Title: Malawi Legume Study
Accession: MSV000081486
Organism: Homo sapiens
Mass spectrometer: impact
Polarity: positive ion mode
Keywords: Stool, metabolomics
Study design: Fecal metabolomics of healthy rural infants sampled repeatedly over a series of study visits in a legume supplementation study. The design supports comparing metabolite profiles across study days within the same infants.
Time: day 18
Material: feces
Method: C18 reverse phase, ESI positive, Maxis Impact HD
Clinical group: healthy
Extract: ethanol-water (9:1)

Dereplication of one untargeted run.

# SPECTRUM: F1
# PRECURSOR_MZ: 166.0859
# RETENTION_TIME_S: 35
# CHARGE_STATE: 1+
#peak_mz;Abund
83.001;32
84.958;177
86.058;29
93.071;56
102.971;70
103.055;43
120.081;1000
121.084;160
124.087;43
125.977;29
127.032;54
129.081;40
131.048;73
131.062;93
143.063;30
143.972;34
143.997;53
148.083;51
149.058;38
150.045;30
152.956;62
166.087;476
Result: Ion C9H12NO2+, likely [M+H]+ of C9H11NO2; structure open.
Peak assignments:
166.087: C9H12NO2+ precursor
120.081: C8H10N+ (loss of CH2O2)
103.055: C8H7+ (loss of CH5NO2)
93.071: C7H9+ (loss of C2H3NO2)
Possible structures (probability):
Cinnamic acid, O=C(O)C=Cc1ccccc1 as [M+NH4]+ (0.13)
Phenylalanine, NC(Cc1ccccc1)C(=O)O as [M+H]+ (0.06)
none of these (0.81)

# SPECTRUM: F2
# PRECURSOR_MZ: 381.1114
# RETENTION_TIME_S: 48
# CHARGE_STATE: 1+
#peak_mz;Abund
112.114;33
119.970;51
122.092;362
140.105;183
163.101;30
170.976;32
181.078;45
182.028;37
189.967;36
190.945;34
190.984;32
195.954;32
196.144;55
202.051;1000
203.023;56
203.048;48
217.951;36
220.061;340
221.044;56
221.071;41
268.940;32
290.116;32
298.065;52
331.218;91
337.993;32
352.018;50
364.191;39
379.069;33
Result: Composition C12H26N2NaO6S2+; not identified further.
Peak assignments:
220.061: C6H15NNaO4S+
203.048: C7H11N2O3S+
140.105: C6H15NNaO+

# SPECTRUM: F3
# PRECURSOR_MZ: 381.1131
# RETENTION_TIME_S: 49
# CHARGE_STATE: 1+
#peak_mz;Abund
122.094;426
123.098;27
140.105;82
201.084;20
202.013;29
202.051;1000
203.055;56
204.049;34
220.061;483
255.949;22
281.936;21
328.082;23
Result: Composition C12H26N2NaO6S2+; not identified further. Likely class: Organic sulfuric acids and derivatives.
Peak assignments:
220.061: C6H15NNaO4S+
140.105: C6H15NNaO+
122.094: C6H13NNa+

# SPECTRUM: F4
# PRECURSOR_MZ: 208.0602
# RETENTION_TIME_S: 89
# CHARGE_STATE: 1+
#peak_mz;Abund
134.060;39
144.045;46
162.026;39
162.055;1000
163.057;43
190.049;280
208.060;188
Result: Composition C10H10NO4+; not identified further.
Peak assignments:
208.060: C10H10NO4+ precursor
190.049: C10H8NO3+ (loss of H2O)
162.055: C9H8NO2+ (loss of CH2O2)
144.045: C9H6NO+ (loss of CH2O2 + H2O)

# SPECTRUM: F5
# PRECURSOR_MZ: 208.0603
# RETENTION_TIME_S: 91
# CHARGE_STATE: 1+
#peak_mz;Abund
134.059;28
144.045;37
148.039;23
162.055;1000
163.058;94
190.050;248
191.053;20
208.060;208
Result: Composition C10H10NO4+; not identified further.
Peak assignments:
208.060: C10H10NO4+ precursor
190.050: C10H8NO3+ (loss of H2O)
162.055: C9H8NO2+ (loss of CH2O2)

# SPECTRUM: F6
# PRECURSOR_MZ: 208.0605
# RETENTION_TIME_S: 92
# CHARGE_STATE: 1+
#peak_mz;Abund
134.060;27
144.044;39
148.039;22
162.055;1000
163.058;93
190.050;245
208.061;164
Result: Composition C10H10NO4+; not identified further.
Peak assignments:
208.061: C10H10NO4+ precursor
190.050: C10H8NO3+ (loss of H2O)
162.055: C9H8NO2+ (loss of CH2O2)

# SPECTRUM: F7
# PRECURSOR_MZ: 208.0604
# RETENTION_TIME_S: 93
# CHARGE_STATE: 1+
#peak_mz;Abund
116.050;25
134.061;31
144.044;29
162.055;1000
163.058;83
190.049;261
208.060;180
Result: Composition C10H10NO4+; not identified further.
Peak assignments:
208.060: C10H10NO4+ precursor
190.049: C10H8NO3+ (loss of H2O)
162.055: C9H8NO2+ (loss of CH2O2)

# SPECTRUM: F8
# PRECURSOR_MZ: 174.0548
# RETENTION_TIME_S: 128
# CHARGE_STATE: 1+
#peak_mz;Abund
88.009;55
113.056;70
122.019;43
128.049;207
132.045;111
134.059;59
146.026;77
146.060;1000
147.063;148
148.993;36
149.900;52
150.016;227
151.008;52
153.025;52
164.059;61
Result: Composition C10H8NO2+; not identified further.
Peak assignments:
146.060: C9H8NO+ (loss of CO)
132.045: C8H6NO+ (loss of C2H2O)
128.049: C9H6N+ (loss of CH2O2)
Possible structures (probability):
(2-oxo-2,3-dihydro-1H-indol-3-yl)acetic acid, O=C(O)CC1C(O)=Nc2ccccc21 as [M+H-H2O]+ (0.09)
N-Phenylmaleimide, O=C1C=CC(=O)N1c1ccccc1 as [M+H]+ (0.04)
none of these (0.87)

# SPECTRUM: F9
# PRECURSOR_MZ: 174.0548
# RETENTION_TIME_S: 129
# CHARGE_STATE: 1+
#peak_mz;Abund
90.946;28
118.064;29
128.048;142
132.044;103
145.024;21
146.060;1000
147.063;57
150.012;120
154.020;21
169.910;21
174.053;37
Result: Composition C10H8NO2+; not identified further.
Peak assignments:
174.053: C10H8NO2+ precursor
146.060: C9H8NO+ (loss of CO)
132.044: C8H6NO+ (loss of C2H2O)
Possible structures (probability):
(2-oxo-2,3-dihydro-1H-indol-3-yl)acetic acid, O=C(O)CC1C(O)=Nc2ccccc21 as [M+H-H2O]+ (0.26)
N-Phenylmaleimide, O=C1C=CC(=O)N1c1ccccc1 as [M+H]+ (0.04)
none of these (0.70)

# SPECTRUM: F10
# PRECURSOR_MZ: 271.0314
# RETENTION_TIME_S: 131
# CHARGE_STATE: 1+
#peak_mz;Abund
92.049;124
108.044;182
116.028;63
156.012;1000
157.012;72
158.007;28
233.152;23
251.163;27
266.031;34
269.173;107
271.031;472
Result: Neutral formula C9H10N4O2S2 ([M+H]+); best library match sulfamethizole, SMILES Cc1nnc(NS(=O)(=O)c2ccc(N)cc2)s1.
Peak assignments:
271.031: C9H11N4O2S2+ precursor
156.012: C6H6NO2S+ (*S(=O)(=O)c1ccc(N)cc1)
116.028: C3H6N3S+
108.044: C6H6NO+
92.049: C6H6N+ (*c1ccc(N)cc1)

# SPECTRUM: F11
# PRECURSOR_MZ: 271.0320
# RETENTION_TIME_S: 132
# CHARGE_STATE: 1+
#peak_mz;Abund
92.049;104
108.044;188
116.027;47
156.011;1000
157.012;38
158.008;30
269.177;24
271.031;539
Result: [M+H]+, C9H10N4O2S2, c1(S(=O)(=O)Nc2nnc(C)s2)ccc(N)cc1, sulfamethizole [level 2]. Compound class: Benzene and substituted derivatives.
Peak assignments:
271.031: C9H11N4O2S2+ precursor
158.008: C6H8NS2+
156.011: C6H6NO2S+ (*S(=O)(=O)c1ccc(N)cc1)
116.027: C3H6N3S+
108.044: C6H6NO+
92.049: C6H6N+ (*c1ccc(N)cc1)

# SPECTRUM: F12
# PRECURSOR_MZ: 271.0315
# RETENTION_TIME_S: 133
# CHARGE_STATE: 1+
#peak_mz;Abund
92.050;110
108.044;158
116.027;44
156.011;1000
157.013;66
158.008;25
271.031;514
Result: Level 2: sulfamethizole | C9H10N4O2S2 | [M+H]+ | c1(NS(=O)(=O)c2ccc(N)cc2)nnc(C)s1. Compound class: Benzenoids > Benzene and substituted derivatives.
Peak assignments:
271.031: C9H11N4O2S2+ precursor
156.011: C6H6NO2S+ (*S(=O)(=O)c1ccc(N)cc1)
116.027: C3H6N3S+
108.044: C6H6NO+
92.050: C6H6N+ (*c1ccc(N)cc1)

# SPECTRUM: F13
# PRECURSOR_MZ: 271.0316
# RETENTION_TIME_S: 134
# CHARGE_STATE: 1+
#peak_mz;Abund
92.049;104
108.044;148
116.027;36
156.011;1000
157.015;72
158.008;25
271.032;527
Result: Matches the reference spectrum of sulfamethizole. Formula C9H10N4O2S2, ion [M+H]+, structure n1nc(C)sc1NS(=O)(=O)c1ccc(N)cc1.
Peak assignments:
271.032: C9H11N4O2S2+ precursor
158.008: C6H8NS2+
156.011: C6H6NO2S+ (*S(=O)(=O)c1ccc(N)cc1)
116.027: C3H6N3S+
108.044: C6H6NO+
92.049: C6H6N+ (*c1ccc(N)cc1)

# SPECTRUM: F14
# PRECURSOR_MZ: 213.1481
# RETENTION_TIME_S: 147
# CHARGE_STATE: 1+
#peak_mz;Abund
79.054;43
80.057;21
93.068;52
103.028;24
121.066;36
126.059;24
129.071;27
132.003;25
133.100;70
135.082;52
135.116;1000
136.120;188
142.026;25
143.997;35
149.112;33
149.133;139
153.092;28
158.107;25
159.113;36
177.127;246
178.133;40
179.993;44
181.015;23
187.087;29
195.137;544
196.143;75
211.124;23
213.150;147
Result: Ion C12H21O3+, likely [M+H]+ of C12H20O3; structure open.
Peak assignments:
213.150: C12H21O3+ precursor
195.137: C12H19O2+ (loss of H2O)
177.127: C12H17O+ (loss of 2 H2O)
149.133: C11H17+ (loss of CH2O2 + H2O)
135.116: C10H15+ (loss of C2H6O3)
133.100: C10H13+ (loss of C2H8O3)
79.054: C6H7+
Possible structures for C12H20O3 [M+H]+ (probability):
cucurbic acid, CCC=CCC1C(O)CCC1CC(=O)O (0.49)
CCC=CCC1CCC(O)C1CC(=O)O (0.04)
CCCCCC12OC(=O)CC1CCC2O (0.03)
none of these (0.44)

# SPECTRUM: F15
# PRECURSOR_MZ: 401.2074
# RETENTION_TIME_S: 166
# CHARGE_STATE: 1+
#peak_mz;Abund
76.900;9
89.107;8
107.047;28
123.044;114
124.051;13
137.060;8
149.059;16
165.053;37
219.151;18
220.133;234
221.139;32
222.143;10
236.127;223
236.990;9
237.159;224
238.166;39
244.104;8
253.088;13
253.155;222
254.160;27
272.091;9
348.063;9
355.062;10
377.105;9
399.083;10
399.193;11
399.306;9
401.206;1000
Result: Ion C22H29N2O5+, likely [M+H]+ of C22H28N2O5; structure open. Likely class: Phenols.
Peak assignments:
401.206: C22H29N2O5+ precursor
253.155: C13H21N2O3+
237.159: C13H21N2O2+
236.127: C13H18NO3+
220.133: C13H18NO2+
149.059: C9H9O2+
123.044: C7H7O2+
Possible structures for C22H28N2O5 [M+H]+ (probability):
O=C(CCc1ccc(O)cc1)NCCCCNC(=O)CCc1ccc(O)c(O)c1 (in silico) (0.22)
none of these (0.78)

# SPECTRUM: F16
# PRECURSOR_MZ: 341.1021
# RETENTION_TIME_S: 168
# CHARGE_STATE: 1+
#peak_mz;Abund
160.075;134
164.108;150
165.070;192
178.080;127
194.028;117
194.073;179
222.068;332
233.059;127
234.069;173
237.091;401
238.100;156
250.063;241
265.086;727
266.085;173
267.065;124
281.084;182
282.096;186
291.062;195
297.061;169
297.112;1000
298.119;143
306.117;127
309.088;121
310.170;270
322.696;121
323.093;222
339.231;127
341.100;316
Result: Composition C19H17O6+; not identified further.
Peak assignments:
341.100: C19H17O6+ precursor
323.093: C19H15O5+ (loss of H2O)
297.112: C18H17O4+ (loss of CO2)
267.065: C16H11O4+ (loss of C3H6O2)
265.086: C17H13O3+ (loss of C2H4O3)
237.091: C16H13O2+
233.059: C16H9O2+
165.070: C13H9+

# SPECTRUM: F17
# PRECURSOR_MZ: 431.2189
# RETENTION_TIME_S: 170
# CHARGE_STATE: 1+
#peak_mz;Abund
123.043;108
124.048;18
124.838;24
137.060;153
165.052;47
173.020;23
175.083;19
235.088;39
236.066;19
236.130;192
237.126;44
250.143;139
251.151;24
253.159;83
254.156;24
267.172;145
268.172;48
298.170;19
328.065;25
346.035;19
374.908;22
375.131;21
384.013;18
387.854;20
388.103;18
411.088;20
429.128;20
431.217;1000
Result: Ion C23H31N2O6+, likely [M+H]+ of C23H30N2O6; structure open. Likely class: Phenols.
Peak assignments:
431.217: C23H31N2O6+ precursor
267.172: C14H23N2O3+
253.159: C18H21O+
251.151: C11H23O6+
250.143: C14H20NO3+
237.126: C17H17O+
235.088: C15H11N2O+
173.020: C5H5N2O5+
137.060: C8H9O2+
Possible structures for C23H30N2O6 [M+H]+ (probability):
COc1cc(CCC(=O)NCCCCNC(=O)CCc2ccc(O)c(O)c2)ccc1O (in silico) (0.19)
COc1ccc(CCC(=O)NCCCCNC(=O)CCc2ccc(O)c(O)c2)cc1O (in silico) (0.04)
none of these (0.77)

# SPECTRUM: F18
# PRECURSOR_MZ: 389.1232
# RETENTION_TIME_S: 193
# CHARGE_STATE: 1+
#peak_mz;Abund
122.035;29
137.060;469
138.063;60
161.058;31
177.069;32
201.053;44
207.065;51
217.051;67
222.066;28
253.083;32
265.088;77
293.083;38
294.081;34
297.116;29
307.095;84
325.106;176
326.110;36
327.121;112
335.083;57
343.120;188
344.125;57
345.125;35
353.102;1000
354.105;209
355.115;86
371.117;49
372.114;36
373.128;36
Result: Ion C20H21O8+, likely [M+H]+ of C20H20O8; structure open.
Peak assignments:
353.102: C20H17O6+ (loss of 2 H2O)
343.120: C19H19O6+ (loss of CH2O2)
327.121: C19H19O5+ (loss of CH2O3)
325.106: C19H17O5+ (loss of CH2O2 + H2O)
307.095: C19H15O4+ (loss of CH6O4)
265.088: C17H13O3+
217.051: C12H9O4+
207.065: C11H11O4+
201.053: C12H9O3+
137.060: C8H9O2+
Possible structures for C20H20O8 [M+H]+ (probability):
COc1cc(C2OC(O)C3C(c4ccc(O)c(OC)c4)OC(=O)C23)ccc1O (0.18)
COc1cc(C2C(C(=O)O)C(C(=O)O)C2c2ccc(O)c(OC)c2)ccc1O (0.06)
COc1cc(C2Oc3c(OC)cc(C=CC(=O)O)cc3C2C(O)O)ccc1O (0.03)
COc1cc(C=C(C(=O)O)C(Cc2ccc(O)c(OC)c2)C(=O)O)ccc1O (in silico) (0.03)
none of these (0.70)

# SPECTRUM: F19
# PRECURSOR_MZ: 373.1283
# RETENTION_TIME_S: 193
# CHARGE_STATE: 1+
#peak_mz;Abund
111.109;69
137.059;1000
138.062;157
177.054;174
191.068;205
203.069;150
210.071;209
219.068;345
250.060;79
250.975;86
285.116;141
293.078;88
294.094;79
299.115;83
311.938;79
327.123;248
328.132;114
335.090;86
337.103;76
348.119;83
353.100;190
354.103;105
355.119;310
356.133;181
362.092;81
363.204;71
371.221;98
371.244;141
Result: Composition C20H21O7+; not identified further.
Peak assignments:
355.119: C20H19O6+ (loss of H2O)
327.123: C19H19O5+ (loss of CH2O2)
203.069: C12H11O3+
177.054: C10H9O3+
137.059: C8H9O2+
Possible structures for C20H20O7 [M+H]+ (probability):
COc1cc(C2OC(=O)C3C(c4ccc(O)c(OC)c4)OCC23)ccc1O (0.14)
COc1cc(O)cc(C2OC(=O)C3C(c4cc(O)cc(OC)c4)OCC23)c1 (0.08)
COc1cc(CC2C(=O)OCC2c2cc(OC)c3c(c2)OCO3)ccc1O (0.06)
none of these (0.72)

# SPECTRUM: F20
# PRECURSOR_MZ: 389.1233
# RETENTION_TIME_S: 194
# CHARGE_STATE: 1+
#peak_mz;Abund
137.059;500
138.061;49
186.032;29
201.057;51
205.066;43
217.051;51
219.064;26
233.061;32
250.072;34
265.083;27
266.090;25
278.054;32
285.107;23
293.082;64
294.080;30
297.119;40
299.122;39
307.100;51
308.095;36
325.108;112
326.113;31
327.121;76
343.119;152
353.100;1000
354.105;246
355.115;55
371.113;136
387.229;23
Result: Ion C20H21O8+, likely [M+H]+ of C20H20O8; structure open.
Peak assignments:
371.113: C20H19O7+ (loss of H2O)
353.100: C20H17O6+ (loss of 2 H2O)
343.119: C19H19O6+ (loss of CH2O2)
327.121: C19H19O5+ (loss of CH2O3)
325.108: C19H17O5+ (loss of CH2O2 + H2O)
293.082: C18H13O4+ (loss of C2H8O4)
217.051: C12H9O4+
205.066: C15H9O+
137.059: C8H9O2+
Possible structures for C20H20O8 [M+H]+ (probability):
COc1cc(C2OC(O)C3C(c4ccc(O)c(OC)c4)OC(=O)C23)ccc1O (0.18)
COc1cc(C2C(C(=O)O)C(C(=O)O)C2c2ccc(O)c(OC)c2)ccc1O (0.06)
COc1cc(C2Oc3c(OC)cc(C=CC(=O)O)cc3C2C(O)O)ccc1O (0.03)
COc1cc(C=C(C(=O)O)C(Cc2ccc(O)c(OC)c2)C(=O)O)ccc1O (in silico) (0.03)
none of these (0.70)

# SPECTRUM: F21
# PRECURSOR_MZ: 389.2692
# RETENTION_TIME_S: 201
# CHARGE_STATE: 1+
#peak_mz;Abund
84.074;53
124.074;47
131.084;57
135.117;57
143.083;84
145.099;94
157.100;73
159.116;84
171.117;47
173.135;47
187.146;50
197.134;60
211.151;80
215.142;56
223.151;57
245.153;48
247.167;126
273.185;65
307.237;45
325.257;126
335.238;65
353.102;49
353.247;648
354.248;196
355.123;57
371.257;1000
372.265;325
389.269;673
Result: Composition C24H37O4+; not identified further. Likely class: Steroids and steroid derivatives.
Peak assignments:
389.269: C24H37O4+ precursor
371.257: C24H35O3+ (loss of H2O)
353.247: C24H33O2+ (loss of 2 H2O)
335.238: C24H31O+ (loss of 3 H2O)
273.185: C18H25O2+
245.153: C16H21O2+
215.142: C15H19O+
171.117: C13H15+
159.116: C12H15+
135.117: C10H15+
Possible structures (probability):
3beta-Hydroxy-11-oxo-5beta-chol-8-en-24-oic Acid, CC(CCC(=O)O)C1CCC2C3=C(C(=O)CC21C)C1(C)CCC(O)CC1CC3 as [M+H]+ (0.04)
3,12-Diketocholanic acid, CC(CCC(=O)O)C1CCC2C3CCC4CC(=O)CCC4(C)C3CC(=O)C12C as [M+H]+ (0.04)
3beta,7alpha,12alpha-Trihydroxychol-5-en-24-oic Acid, CC(CCC(=O)O)C1CCC2C3C(O)C=C4CC(O)CCC4(C)C3CC(O)C12C as [M+H-H2O]+ (0.03)
none of these (0.89)

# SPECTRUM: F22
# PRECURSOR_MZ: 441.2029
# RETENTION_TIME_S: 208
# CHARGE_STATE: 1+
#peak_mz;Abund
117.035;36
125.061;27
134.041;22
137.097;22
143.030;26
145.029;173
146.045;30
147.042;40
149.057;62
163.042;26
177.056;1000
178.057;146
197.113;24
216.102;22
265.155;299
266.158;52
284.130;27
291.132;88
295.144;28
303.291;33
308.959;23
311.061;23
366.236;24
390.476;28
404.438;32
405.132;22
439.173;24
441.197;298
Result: Level 3: C24H28N2O6 | [M+H]+ | Diferuloyl putrescine or isomer | COc1cc(C=CC(=O)NCCCCNC(=O)C=Cc2ccc(O)c(OC)c2)ccc1O. Class: Benzenoids > Phenols.
Peak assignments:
441.197: C24H29N2O6+ precursor
265.155: C14H21N2O3+
177.056: C10H9O3+
149.057: C4H9N2O4+
146.045: C5H8NO4+
145.029: C9H5O2+
